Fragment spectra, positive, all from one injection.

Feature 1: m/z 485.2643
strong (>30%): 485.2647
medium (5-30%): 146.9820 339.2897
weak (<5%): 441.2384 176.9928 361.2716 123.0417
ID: Fragment formulas: 339.2897 C21H39O3+, 176.9928 C3H7NaO5P+, 146.9820 C2H5NaO4P+. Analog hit: LPA 18:1 | [M+Na]+ | delta +26.0157 | +C2H2. 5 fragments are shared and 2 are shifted. Formula C23H43O7P, [M+Na]+. Treat the relationship as a lead only. It comes off at 7.9 min.

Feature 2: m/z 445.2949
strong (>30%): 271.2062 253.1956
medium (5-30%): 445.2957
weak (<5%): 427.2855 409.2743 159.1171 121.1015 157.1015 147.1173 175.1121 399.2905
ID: Fragments: 271.2062 C19H27O+, 253.1956 C19H25+. Likely formula C27H40O5 ([M+H]+, ion C27H41O5+). Class: Steroids and steroid derivatives. It comes off at 3.8 min.

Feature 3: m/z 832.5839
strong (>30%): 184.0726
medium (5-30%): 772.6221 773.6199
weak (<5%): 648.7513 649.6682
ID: Level 3: PC 40:7 | C48H82NO8P | [M+H]+. Only the total of carbons and double bonds is known. It comes off at 18.9 min.

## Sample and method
Sample origin: Homo sapiens
Acquired on: LTQ Velos ETD
This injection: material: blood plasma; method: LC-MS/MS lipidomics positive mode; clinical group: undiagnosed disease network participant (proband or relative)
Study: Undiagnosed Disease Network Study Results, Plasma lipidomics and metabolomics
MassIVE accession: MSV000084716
